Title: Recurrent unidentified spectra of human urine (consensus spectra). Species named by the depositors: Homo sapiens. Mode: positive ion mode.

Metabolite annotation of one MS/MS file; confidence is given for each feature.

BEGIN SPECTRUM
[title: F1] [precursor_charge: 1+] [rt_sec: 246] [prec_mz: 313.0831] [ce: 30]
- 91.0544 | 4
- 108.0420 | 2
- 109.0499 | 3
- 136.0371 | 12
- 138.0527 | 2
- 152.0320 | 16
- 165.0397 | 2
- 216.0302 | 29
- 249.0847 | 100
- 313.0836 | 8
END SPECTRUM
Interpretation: C11H18N2NaO5S+; most likely C11H18N2O5S as [M+Na]+. No structure assigned. Confidence 0.96.
Peak assignments: 136.0371 C5H7NNaO2+; 152.0320 C5H7NNaO3+; 216.0302 C6H11NNaO4S+ (loss of C5H7NO); 249.0847 C10H14N2NaO4+ (loss of CH4OS); 313.0836 C11H18N2NaO5S+ (precursor)

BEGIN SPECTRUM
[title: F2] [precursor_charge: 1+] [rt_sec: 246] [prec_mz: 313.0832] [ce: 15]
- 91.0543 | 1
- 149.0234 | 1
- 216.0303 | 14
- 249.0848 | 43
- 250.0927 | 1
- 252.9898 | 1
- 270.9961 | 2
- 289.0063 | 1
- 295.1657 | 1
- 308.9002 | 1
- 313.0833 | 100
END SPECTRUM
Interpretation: C11H18N2NaO5S+; most likely C11H18N2O5S as [M+Na]+. No structure assigned. Class: Carboxylic acids and derivatives. Confidence 0.95.
Peak assignments: 216.0303 C6H11NNaO4S+ (loss of C5H7NO); 249.0848 C10H14N2NaO4+ (loss of CH4OS); 313.0833 C11H18N2NaO5S+ (precursor)

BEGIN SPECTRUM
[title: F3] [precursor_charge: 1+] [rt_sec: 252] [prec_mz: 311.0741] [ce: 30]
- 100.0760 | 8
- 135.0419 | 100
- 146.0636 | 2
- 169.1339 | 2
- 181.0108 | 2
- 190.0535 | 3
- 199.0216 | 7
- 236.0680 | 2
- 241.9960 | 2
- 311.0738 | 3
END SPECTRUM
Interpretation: C12H16NaO8+; most likely C12H16O8 as [M+Na]+. No structure assigned. Confidence 0.99.
Peak assignments: 135.0419 C6H8NaO2+; 199.0216 C6H8NaO6+; 311.0738 C12H16NaO8+ (precursor)

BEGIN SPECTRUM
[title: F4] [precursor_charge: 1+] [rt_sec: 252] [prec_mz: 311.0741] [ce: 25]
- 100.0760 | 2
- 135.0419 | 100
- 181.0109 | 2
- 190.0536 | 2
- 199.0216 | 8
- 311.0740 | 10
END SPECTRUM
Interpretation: C12H16NaO8+; most likely C12H16O8 as [M+Na]+. No structure assigned. Confidence 0.99.
Peak assignments: 135.0419 C6H8NaO2+; 199.0216 C6H8NaO6+; 311.0740 C12H16NaO8+ (precursor)

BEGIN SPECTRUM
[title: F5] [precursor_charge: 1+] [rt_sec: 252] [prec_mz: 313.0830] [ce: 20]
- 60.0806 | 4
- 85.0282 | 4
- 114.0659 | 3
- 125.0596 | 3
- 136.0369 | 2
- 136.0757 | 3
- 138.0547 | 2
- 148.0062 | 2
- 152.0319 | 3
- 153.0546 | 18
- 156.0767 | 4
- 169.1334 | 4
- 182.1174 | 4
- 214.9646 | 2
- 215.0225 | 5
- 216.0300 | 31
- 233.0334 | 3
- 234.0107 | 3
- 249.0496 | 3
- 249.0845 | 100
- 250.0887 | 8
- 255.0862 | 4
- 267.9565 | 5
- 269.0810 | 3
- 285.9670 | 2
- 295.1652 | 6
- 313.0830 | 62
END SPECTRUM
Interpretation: C11H18N2NaO5S+; most likely C11H18N2O5S as [M+Na]+. No structure assigned. Class: Carboxylic acids and derivatives. Confidence 0.91.
Peak assignments: 153.0546 C8H9O3+; 216.0300 C6H11NNaO4S+ (loss of C5H7NO); 249.0845 C10H14N2NaO4+ (loss of CH4OS); 313.0830 C11H18N2NaO5S+ (precursor)

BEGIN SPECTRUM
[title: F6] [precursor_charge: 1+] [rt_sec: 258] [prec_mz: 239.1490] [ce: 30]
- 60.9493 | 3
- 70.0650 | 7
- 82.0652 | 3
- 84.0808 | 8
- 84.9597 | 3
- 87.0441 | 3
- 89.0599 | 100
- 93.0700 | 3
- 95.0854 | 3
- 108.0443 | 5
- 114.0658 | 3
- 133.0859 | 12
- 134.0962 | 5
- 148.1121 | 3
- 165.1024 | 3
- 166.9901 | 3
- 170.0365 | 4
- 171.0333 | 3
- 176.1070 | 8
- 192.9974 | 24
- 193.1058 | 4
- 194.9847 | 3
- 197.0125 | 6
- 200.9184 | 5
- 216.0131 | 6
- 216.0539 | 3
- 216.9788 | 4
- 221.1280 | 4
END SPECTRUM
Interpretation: C10H23O6+; most likely C10H22O6 as [M+H]+. No structure assigned. Confidence 0.95.
Peak assignments: 89.0599 C4H9O2+; 133.0859 C6H13O3+
Ranked candidates for C10H22O6 [M+H]+: pentaethylene glycol, OCCOCCOCCOCCOCCO: 0.40; none of these: 0.60

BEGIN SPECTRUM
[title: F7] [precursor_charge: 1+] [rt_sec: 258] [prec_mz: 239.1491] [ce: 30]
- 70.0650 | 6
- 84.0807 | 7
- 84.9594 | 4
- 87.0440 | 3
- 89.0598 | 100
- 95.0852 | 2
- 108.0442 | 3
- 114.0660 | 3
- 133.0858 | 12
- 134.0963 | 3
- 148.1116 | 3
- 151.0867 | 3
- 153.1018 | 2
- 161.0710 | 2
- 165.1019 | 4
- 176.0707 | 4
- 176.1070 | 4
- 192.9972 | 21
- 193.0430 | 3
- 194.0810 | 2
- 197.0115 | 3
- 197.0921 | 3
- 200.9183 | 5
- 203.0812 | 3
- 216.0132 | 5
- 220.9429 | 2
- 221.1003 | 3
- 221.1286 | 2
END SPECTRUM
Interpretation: C10H23O6+; most likely C10H22O6 as [M+H]+. No structure assigned. Confidence 0.96.
Peak assignments: 89.0598 C4H9O2+; 133.0858 C6H13O3+
Ranked candidates for C10H22O6 [M+H]+: pentaethylene glycol, OCCOCCOCCOCCOCCO: 0.43; 2-[2-[1-[2-(2-hydroxyethoxy)ethoxy]ethoxy]ethoxy]ethanol, CC(OCCOCCO)OCCOCCO: 0.04; none of these: 0.53

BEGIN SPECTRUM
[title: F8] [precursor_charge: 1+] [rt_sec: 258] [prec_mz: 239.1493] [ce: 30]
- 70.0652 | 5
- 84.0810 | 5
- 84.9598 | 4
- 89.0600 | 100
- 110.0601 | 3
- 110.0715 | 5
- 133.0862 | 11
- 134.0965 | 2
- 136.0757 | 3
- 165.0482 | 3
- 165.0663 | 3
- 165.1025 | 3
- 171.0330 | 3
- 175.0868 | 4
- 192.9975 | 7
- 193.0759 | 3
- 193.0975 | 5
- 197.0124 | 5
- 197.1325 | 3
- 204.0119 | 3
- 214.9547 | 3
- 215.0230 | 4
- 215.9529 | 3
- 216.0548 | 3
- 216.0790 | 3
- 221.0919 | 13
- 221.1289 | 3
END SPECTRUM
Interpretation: C10H23O6+; most likely C10H22O6 as [M+H]+. No structure assigned. Confidence 0.96.
Peak assignments: 89.0600 C4H9O2+; 133.0862 C6H13O3+
Ranked candidates for C10H22O6 [M+H]+: pentaethylene glycol, OCCOCCOCCOCCOCCO: 0.43; none of these: 0.57

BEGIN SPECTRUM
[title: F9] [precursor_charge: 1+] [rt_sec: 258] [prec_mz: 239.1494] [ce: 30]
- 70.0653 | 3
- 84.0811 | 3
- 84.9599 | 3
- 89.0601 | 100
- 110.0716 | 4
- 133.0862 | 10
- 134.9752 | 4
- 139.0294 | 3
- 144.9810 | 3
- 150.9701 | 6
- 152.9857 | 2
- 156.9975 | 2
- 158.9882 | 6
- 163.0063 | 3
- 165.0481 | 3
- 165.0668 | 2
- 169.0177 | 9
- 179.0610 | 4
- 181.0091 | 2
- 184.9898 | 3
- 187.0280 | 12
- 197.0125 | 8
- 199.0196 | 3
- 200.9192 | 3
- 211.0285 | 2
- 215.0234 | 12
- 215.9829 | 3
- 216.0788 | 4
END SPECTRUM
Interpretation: C10H23O6+; most likely C10H22O6 as [M+H]+. No structure assigned. Confidence 0.94.
Peak assignments: 89.0601 C4H9O2+; 133.0862 C6H13O3+
Ranked candidates for C10H22O6 [M+H]+: pentaethylene glycol, OCCOCCOCCOCCOCCO: 0.43; none of these: 0.57

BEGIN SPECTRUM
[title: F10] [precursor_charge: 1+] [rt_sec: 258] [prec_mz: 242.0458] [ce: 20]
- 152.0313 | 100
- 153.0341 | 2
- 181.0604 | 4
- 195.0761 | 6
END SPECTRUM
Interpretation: C8H13NNaO4S+; most likely C8H13NO4S as [M+Na]+. No structure assigned. Confidence 0.91.
Peak assignments: 152.0313 C5H7NNaO3+ (loss of C3H6OS)

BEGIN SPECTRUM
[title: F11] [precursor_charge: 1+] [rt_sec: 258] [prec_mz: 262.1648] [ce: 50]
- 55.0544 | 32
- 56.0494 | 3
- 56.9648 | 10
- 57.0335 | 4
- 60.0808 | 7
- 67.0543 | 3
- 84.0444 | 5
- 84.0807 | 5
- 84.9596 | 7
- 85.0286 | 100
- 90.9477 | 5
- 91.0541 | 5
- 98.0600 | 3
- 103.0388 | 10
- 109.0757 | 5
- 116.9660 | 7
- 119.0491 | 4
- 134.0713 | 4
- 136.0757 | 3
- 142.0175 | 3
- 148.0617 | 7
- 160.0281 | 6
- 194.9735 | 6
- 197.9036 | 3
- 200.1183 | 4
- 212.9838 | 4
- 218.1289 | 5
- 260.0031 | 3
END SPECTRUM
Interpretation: Lipid: CAR 5:0;O (C12H23NO5, [M+H]+). Only the carbons, unsaturation and extra oxygens of the chain are known.
Peak assignments: 55.0544 C4H7+; 57.0335 C3H5O+; 60.0808 C3H10N+; 84.0444 C4H6NO+; 84.0807 C5H10N+; 85.0286 C4H5O2+; 91.0541 C7H7+; 103.0388 C4H7O3+

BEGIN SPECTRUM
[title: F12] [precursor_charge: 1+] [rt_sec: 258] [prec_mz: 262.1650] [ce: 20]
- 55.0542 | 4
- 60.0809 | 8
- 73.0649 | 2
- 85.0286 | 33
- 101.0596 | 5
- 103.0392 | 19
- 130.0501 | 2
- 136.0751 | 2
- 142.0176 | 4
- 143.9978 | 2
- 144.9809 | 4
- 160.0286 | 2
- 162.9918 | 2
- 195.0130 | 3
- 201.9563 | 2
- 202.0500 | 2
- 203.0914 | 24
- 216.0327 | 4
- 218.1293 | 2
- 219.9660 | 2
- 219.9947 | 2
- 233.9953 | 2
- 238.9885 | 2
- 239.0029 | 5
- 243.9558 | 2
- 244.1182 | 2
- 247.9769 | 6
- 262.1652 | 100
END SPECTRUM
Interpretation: [M+H]+ of CAR 5:0;O, C12H23NO5 (rule-based lipid annotation).
Peak assignments: 55.0542 C4H7+; 60.0809 C3H10N+; 73.0649 C4H9O+; 85.0286 C4H5O2+; 101.0596 C5H9O2+; 103.0392 C4H7O3+; 130.0501 C5H8NO3+; 136.0751 C8H10NO+; 203.0914 C9H15O5+ (loss of C3H9N); 262.1652 C12H24NO5+ (precursor)

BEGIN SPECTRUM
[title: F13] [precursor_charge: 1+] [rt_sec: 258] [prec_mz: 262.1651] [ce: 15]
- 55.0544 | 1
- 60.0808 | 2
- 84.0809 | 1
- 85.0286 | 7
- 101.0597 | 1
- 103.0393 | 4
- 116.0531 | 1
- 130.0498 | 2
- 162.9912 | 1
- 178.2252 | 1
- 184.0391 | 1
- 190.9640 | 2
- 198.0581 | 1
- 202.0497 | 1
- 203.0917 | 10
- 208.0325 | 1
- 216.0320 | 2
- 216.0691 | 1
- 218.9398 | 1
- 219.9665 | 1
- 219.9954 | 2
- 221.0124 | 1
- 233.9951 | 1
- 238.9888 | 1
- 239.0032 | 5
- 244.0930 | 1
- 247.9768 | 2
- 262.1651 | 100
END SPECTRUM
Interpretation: Lipid: CAR 5:0;O (C12H23NO5, [M+H]+).
Peak assignments: 55.0544 C4H7+; 60.0808 C3H10N+; 84.0809 C5H10N+; 85.0286 C4H5O2+; 101.0597 C5H9O2+; 103.0393 C4H7O3+; 130.0498 C5H8NO3+; 203.0917 C9H15O5+ (loss of C3H9N); 262.1651 C12H24NO5+ (precursor)

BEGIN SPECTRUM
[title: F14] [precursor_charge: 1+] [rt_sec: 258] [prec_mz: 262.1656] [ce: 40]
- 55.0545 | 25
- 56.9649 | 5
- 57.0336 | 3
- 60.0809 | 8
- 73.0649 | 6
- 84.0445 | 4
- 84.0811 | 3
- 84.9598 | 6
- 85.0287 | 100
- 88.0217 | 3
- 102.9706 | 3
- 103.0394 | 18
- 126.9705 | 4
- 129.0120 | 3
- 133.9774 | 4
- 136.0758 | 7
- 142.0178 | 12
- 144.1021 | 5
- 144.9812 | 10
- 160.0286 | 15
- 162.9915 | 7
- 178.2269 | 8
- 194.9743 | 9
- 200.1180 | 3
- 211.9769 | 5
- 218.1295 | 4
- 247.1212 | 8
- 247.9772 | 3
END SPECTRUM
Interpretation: Fragments are those of a acylcarnitine. Mass fits CAR 5:0;O, C12H23NO5, as [M+H]+.
Peak assignments: 55.0545 C4H7+; 60.0809 C3H10N+; 73.0649 C4H9O+; 85.0287 C4H5O2+; 103.0394 C4H7O3+; 136.0758 C8H10NO+; 144.1021 C7H14NO2+

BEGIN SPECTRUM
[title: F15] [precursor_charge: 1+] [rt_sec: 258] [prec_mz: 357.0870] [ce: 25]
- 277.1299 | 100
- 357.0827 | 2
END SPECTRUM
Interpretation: C13H17N4O6S+; most likely C13H16N4O6S as [M+H]+. No structure assigned. Confidence 0.98.
Peak assignments: 277.1299 C13H17N4O3+ (loss of SO3); 357.0827 C13H17N4O6S+ (precursor)
Ranked candidates for C13H16N4O6S [M+H]+: COc1cc(Cc2cnc(N)nc2N)cc(OC)c1OS(=O)(=O)O (in silico): 0.16; none of these: 0.84

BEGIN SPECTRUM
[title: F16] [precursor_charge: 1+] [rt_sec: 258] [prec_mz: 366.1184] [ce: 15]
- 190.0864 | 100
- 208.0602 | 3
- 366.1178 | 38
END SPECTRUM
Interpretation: Ion formula C17H20NO8+; adduct and structure open. Confidence 0.94.
Peak assignments: 190.0864 C11H12NO2+; 366.1178 C17H20NO8+ (precursor)

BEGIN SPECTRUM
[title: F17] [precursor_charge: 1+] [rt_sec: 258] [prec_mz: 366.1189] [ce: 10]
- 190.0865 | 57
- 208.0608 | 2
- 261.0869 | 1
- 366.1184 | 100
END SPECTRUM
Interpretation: Ion formula C17H20NO8+; adduct and structure open. Confidence 0.94.
Peak assignments: 190.0865 C11H12NO2+; 366.1184 C17H20NO8+ (precursor)

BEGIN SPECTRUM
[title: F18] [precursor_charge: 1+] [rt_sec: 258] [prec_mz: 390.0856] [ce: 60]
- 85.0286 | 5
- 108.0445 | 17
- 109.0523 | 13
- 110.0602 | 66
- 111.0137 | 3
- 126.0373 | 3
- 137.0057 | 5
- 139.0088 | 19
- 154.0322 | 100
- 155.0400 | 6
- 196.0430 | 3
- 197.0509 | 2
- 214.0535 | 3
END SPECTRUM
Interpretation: The ion is best explained as C15H20NO9S+.
Peak assignments: 85.0286 C4H5O2+; 108.0445 C6H6NO+; 109.0523 C6H7NO+•; 110.0602 C6H8NO+; 137.0057 C7H5OS+; 139.0088 C6H5NOS+•; 154.0322 C7H8NOS+

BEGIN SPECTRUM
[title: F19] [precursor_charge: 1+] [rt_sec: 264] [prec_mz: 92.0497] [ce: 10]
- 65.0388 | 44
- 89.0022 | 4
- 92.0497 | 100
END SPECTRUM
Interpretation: Ion formula C6H6N+; adduct and structure open. Another ion of the same compound would help confirm this. Confidence 0.90.
Peak assignments: 65.0388 C5H5+ (loss of HCN); 92.0497 C6H6N+ (precursor)

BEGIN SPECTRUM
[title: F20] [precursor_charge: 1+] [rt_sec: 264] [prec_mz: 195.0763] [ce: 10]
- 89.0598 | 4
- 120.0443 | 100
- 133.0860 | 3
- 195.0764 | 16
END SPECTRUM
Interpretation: C9H11N2O3+; most likely C9H10N2O3 as [M+H]+. No structure assigned. Confidence 0.99.
Peak assignments: 120.0443 C7H6NO+ (loss of C2H5NO2); 195.0764 C9H11N2O3+ (precursor)
Ranked candidates for C9H10N2O3 [M+H]+: 4-Aminohippuric acid, Nc1ccc(C(=O)NCC(=O)O)cc1: 0.30; 2-Aminohippuric acid, Nc1ccccc1C(=O)NCC(=O)O: 0.05; none of these: 0.65

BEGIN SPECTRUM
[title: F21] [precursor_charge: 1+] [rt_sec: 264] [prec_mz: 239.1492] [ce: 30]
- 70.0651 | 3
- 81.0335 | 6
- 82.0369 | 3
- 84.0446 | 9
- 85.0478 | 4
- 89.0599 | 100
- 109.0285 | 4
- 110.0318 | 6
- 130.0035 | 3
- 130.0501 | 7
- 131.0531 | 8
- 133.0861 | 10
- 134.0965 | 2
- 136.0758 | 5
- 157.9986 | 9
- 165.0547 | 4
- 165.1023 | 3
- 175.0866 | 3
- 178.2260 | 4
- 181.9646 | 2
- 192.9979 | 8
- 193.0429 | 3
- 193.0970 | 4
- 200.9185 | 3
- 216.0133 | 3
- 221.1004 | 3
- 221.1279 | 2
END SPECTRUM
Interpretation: C10H23O6+; most likely C10H22O6 as [M+H]+. No structure assigned. Confidence 0.97.
Peak assignments: 81.0335 C5H5O+; 89.0599 C4H9O2+; 109.0285 C6H5O2+; 133.0861 C6H13O3+
Ranked candidates for C10H22O6 [M+H]+: pentaethylene glycol, OCCOCCOCCOCCOCCO: 0.43; 2-[2-[1-[2-(2-hydroxyethoxy)ethoxy]ethoxy]ethoxy]ethanol, CC(OCCOCCO)OCCOCCO: 0.04; none of these: 0.53

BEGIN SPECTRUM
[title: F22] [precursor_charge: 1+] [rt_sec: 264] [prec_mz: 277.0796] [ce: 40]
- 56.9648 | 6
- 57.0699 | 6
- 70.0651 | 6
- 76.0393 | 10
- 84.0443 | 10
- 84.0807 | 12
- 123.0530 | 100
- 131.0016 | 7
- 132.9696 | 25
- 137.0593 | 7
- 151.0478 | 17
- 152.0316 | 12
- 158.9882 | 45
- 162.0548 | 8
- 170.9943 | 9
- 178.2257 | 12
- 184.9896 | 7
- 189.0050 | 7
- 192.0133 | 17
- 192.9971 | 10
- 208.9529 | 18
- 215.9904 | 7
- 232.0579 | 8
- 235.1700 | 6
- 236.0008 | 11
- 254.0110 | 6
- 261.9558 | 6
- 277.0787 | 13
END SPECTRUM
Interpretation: C11H14N2NaO5+; most likely C11H14N2O5 as [M+Na]+. No structure assigned. Confidence 0.96.
Peak assignments: 57.0699 C4H9+; 70.0651 C4H8N+; 76.0393 C2H6NO2+; 84.0443 C4H6NO+; 84.0807 C5H10N+; 123.0530 C4H8N2NaO+; 137.0593 C8H9O2+; 151.0478 C5H8N2NaO2+; 152.0316 C5H7NNaO3+; 162.0548 C9H8NO2+; 232.0579 C10H11NNaO4+ (loss of CH3NO); 277.0787 C11H14N2NaO5+ (precursor)
